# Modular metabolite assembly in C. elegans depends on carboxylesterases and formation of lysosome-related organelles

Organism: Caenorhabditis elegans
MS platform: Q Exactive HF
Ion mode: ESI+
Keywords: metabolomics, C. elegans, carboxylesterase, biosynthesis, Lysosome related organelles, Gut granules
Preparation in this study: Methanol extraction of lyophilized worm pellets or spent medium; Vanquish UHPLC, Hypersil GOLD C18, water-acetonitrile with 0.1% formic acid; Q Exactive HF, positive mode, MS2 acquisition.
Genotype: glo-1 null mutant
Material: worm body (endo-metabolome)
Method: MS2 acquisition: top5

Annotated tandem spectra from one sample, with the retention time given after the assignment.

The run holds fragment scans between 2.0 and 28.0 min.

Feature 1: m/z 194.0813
194.0814   9 = C10H12NO3+ (precursor)
176.1074   6
166.0502   29 = C8H8NO3+
148.0398   10 = C8H6NO2+
136.0761   6 = C8H10NO+
135.0446   8 = C8H7O2+
134.0967   4
122.0603   100 = C7H8NO+
108.0815   5 = C7H10N+
106.8666   5
95.0495   6 = C6H7O+
94.0656   17 = C6H8N+
90.0291   4
58.9613   5
Annotation: Likely formula C10H11NO3 ([M+H]+, ion C10H12NO3+). Class: Benzene and substituted derivatives. RT 547 s.

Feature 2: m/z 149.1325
149.1326   100 = C11H17+ (precursor)
131.0852   6
130.9668   15
121.1014   15 = C9H13+
121.0286   7
107.9506   5
107.0860   34 = C8H11+
105.0701   5 = C8H9+
105.0334   5
95.0859   6 = C7H11+
93.0704   39 = C7H9+
89.9404   11
81.0705   25 = C6H9+
79.0549   15 = C6H7+
Annotation: Ion formula C11H17+; adduct and structure open. RT 545 s.

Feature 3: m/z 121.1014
121.1015   72 = C9H13+ (precursor)
105.0703   13 = C8H9+
93.0704   100 = C7H9+
91.0548   11 = C7H7+
79.0548   43 = C6H7+
67.0550   10 = C5H7+
55.0550   9 = C4H7+
Annotation: Ion formula C9H13+; adduct and structure open. RT 524 s.

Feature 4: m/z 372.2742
372.2744   39 = C20H38NO5+ (precursor)
193.1600   6 = C13H21O+
175.1484   17 = C13H19+
157.0504   7 = C7H9O4+
149.1324   4 = C11H17+
144.1024   4 = C7H14NO2+
109.1019   7 = C8H13+
95.0860   12 = C7H11+
85.0290   100 = C4H5O2+
60.0816   19 = C3H10N+
Annotation: Level 3: CAR 13:1;O | C20H37NO5 | [M+H]+. RT 581 s.

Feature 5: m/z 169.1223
169.1224   17 = C10H17O2+ (precursor)
137.0960   4 = C9H13O+
109.1016   100 = C8H13+
95.0860   5 = C7H11+
67.0550   19 = C5H7+
Annotation: Ion formula C10H17O2+; adduct and structure open. RT 611 s.

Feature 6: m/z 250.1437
250.1439   100 = C14H20NO3+ (precursor)
204.1390   13 = C13H18NO+
180.0659   8 = C9H10NO3+
168.0658   63 = C8H10NO3+
160.0038   6
142.0869   7 = C7H12NO2+
140.0707   16 = C7H10NO2+
128.0347   8 = C5H6NO3+
109.0651   26 = C7H9O+
99.8584   5
85.9925   5
81.0705   24 = C6H9+
64.0472   5
Annotation: Ion formula C14H20NO3+; adduct and structure open. RT 593 s.

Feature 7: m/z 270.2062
270.2066   11 = C15H28NO3+ (precursor)
253.1799   6 = C15H25O3+
252.1959   46 = C15H26NO2+
191.1431   15 = C13H19O+
173.1327   15 = C13H17+
163.1484   5 = C12H19+
149.1328   11 = C11H17+
147.1169   5 = C11H15+
133.1013   18 = C10H13+
131.0856   5 = C10H11+
125.0965   5 = C8H13O+
107.0859   10 = C8H11+
81.0705   8 = C6H9+
62.0608   100 = C2H8NO+
Annotation: Ion formula C15H28NO3+; adduct and structure open. RT 586 s.

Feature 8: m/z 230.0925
230.0925   98 = C12H12N3O2+ (precursor)
216.0770   8 = C11H10N3O2+
170.0713   42 = C10H8N3+
143.0606   100 = C9H7N2+
106.1416   5
100.0760   13
Annotation: Likely formula C12H11N3O2 ([M+H]+, ion C12H12N3O2+). Class: Diazines. RT 563 s.
Chance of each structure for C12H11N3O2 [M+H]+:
  methyl 6-anilinopyrimidine-4-carboxylate, COC(=O)c1cc(Nc2ccccc2)ncn1, p=0.13
  methyl 3-amino-6-phenylpyrazine-2-carboxylate, COC(=O)c1nc(-c2ccccc2)cnc1N, p=0.07
  none of these, p=0.80

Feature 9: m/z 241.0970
241.0974   100 = C14H13N2O2+ (precursor)
223.0867   69 = C14H11N2O+
213.0659   6 = C12H9N2O2+
211.0867   92 = C13H11N2O+
185.0712   9 = C11H9N2O+
Annotation: Likely formula C14H12N2O2 ([M+H]+, ion C14H13N2O2+). RT 584 s.
Chance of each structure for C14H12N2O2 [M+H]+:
  3-hydroxy-1-(9H-pyrido[3,4-b]indol-1-yl)propan-1-one, O=C(CCO)c1nccc2c1[nH]c1ccccc12 (in silico), p=0.21
  none of these, p=0.79

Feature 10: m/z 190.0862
190.0861   44 = C11H12NO2+ (precursor)
172.0757   49 = C11H10NO+
160.0760   7 = C10H10NO+
144.0809   98 = C10H10N+
130.0653   100 = C9H8N+
118.0655   55 = C8H8N+
73.0291   9 = C3H5O2+
Annotation: Likely formula C11H11NO2 ([M+H]+, ion C11H12NO2+). RT 616 s.
Chance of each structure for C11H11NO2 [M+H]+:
  2-hydroxy-3-(1H-indol-3-yl)propanal, O=CC(O)Cc1c[nH]c2ccccc12, p=0.13
  2-hydroxy-3-(1H-indol-2-yl)propanal, O=CC(O)Cc1cc2ccccc2[nH]1, p=0.05
  none of these, p=0.82

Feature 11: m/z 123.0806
123.0807   77 = C8H11O+ (precursor)
95.0860   13 = C7H11+
81.0705   100 = C6H9+
79.0548   6 = C6H7+
72.9377   6
67.0550   16 = C5H7+
57.0707   4 = C4H9+
Annotation: Ion formula C8H11O+; adduct and structure open. RT 561 s.

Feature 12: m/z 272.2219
254.2113   29
193.1586   6 = C13H21O+
175.1483   12 = C13H19+
109.1016   17 = C8H13+
95.0859   8 = C7H11+
81.0705   7 = C6H9+
62.0608   100 = C2H8NO+
Annotation: Likely formula C15H29NO3 ([M+H]+, ion C15H30NO3+). RT 580 s.
Chance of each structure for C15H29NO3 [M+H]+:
  CC(=O)CCCCCCCCCCC(=O)NCCO (in silico), p=0.14
  none of these, p=0.86

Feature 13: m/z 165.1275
165.1276   100 = C11H17O+ (precursor)
147.1170   49 = C11H15+
123.1170   6 = C9H15+
123.0808   5 = C8H11O+
121.1014   26 = C9H13+
119.0858   11 = C9H11+
109.0652   5 = C7H9O+
107.0861   10 = C8H11+
105.0703   15 = C8H9+
95.0861   5 = C7H11+
93.0704   8 = C7H9+
91.0547   7 = C7H7+
81.0705   18 = C6H9+
67.0550   11 = C5H7+
Annotation: Ion formula C11H17O+; adduct and structure open. Class: Organooxygen compounds. RT 561 s.

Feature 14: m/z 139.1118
139.1118   100 = C9H15O+ (precursor)
121.1014   35 = C9H13+
113.9642   14
97.0653   16 = C6H9O+
95.0859   34 = C7H11+
93.0704   31 = C7H9+
83.0497   19 = C5H7O+
81.0706   28 = C6H9+
79.0548   15 = C6H7+
72.9378   12
69.0706   34 = C5H9+
56.9656   29
56.9430   15
55.0551   14 = C4H7+
Annotation: Ion formula C9H15O+; adduct and structure open. RT 523 s.

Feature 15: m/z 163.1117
163.1118   100 = C11H15O+ (precursor)
145.1013   28 = C11H13+
135.1171   17 = C10H15+
135.0813   5 = C9H11O+
121.1014   17 = C9H13+
121.0648   5 = C8H9O+
119.0860   20 = C9H11+
107.0862   24 = C8H11+
105.0702   5 = C8H9+
93.0704   19 = C7H9+
79.0549   8 = C6H7+
69.0343   5 = C4H5O+
57.0343   9 = C3H5O+
55.0186   6 = C3H3O+
Annotation: Ion formula C11H15O+; adduct and structure open. RT 581 s.

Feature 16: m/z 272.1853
254.1753   17 = C14H24NO3+
208.1698   9 = C13H22NO+
193.1221   9
165.1276   44 = C11H17O+
147.1170   68 = C11H15+
137.1327   9 = C10H17+
123.1174   34 = C9H15+
121.1013   13 = C9H13+
107.0859   9 = C8H11+
105.0704   17 = C8H9+
95.0857   17 = C7H11+
90.0555   100 = C3H8NO2+
81.0704   41 = C6H9+
62.0606   10
Annotation: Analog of 3-hydroxydecanoyl alanine (CCCCCCCC(O)CC(=O)NC(C)C(=O)O); mass difference +12.0000, +C. So [M+H]+ of C14H25NO4. The link is tentative. RT 517 s.

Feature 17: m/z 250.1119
250.1121   42 = C11H16N5S+ (precursor)
194.0501   17 = C7H8N5S+
182.0496   100 = C6H8N5S+
69.0706   15 = C5H9+
Annotation: Likely formula C11H15N5S ([M+H]+, ion C11H16N5S+). RT 590 s.
Chance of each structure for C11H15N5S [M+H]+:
  N-(3-methylbut-2-enyl)-2-methylsulfanyl-7H-purin-6-amine, CSc1nc(NCC=C(C)C)c2[nH]cnc2n1, p=0.36
  none of these, p=0.64

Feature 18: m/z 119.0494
119.0496   100 = C8H7O+ (precursor)
109.0651   18
91.0547   77 = C7H7+
67.0550   5
65.0393   13 = C5H5+
Annotation: Ion formula C8H7O+; adduct and structure open. RT 564 s.

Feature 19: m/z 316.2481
298.2365   16
280.2274   23 = C17H30NO2+
256.1909   10 = C14H26NO3+
256.0968   16
238.1806   22 = C14H24NO2+
219.1748   16 = C15H23O+
212.1650   8 = C12H22NO2+
201.1647   10 = C15H21+
177.1278   10
135.1170   12 = C10H15+
123.1175   9 = C9H15+
95.0860   9 = C7H11+
81.0706   11 = C6H9+
62.0608   100 = C2H8NO+
Annotation: Ion formula C17H34NO4+; adduct and structure open. RT 542 s.

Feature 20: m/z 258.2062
258.2061   5 = C14H28NO3+ (precursor)
241.1798   15
240.1960   35 = C14H26NO2+
215.1643   8
161.1326   5
151.1485   4
95.0861   8 = C7H11+
62.0608   100 = C2H8NO+
57.0343   8
Annotation: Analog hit: N-lauroylethanolamine | CCCCCCCCCCCC(=O)NCCO | [M+H]+ | delta +13.9793 | +O -H2. That gives C14H27NO3 ([M+H]+). The scaffold is a hypothesis. RT 586 s.

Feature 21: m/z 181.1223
181.1225   38 = C11H17O2+ (precursor)
163.1118   91 = C11H15O+
145.1013   86 = C11H13+
139.1120   17 = C9H15O+
135.1166   21 = C10H15+
123.0806   31 = C8H11O+
121.1015   100 = C9H13+
121.0651   7 = C8H9O+
119.0858   18 = C9H11+
107.0860   18 = C8H11+
105.0704   27 = C8H9+
95.0859   8 = C7H11+
93.0704   18 = C7H9+
81.0705   8 = C6H9+
Annotation: Ion formula C11H17O2+; adduct and structure open. RT 569 s.

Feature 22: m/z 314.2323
297.7632   6
296.2223   19 = C17H30NO3+
278.2118   40 = C17H28NO2+
199.1486   13 = C15H19+
175.1482   19
159.1167   11 = C12H15+
109.1014   8 = C8H13+
107.0857   11 = C8H11+
105.0703   7 = C8H9+
95.0866   8 = C7H11+
81.0703   12 = C6H9+
73.8861   6
62.9106   5
62.0608   100 = C2H8NO+
Annotation: Ion formula C17H32NO4+; adduct and structure open. RT 600 s.

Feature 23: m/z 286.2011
286.2016   18 = C15H28NO4+ (precursor)
268.2275   5
227.1279   10 = C12H19O4+
125.0964   12 = C8H13O+
85.0290   100 = C4H5O2+
62.0609   9 = C2H8NO+
60.0815   11 = C3H10N+
Annotation: Ion formula C15H28NO4+; adduct and structure open. Class: Fatty Acyls. RT 535 s.
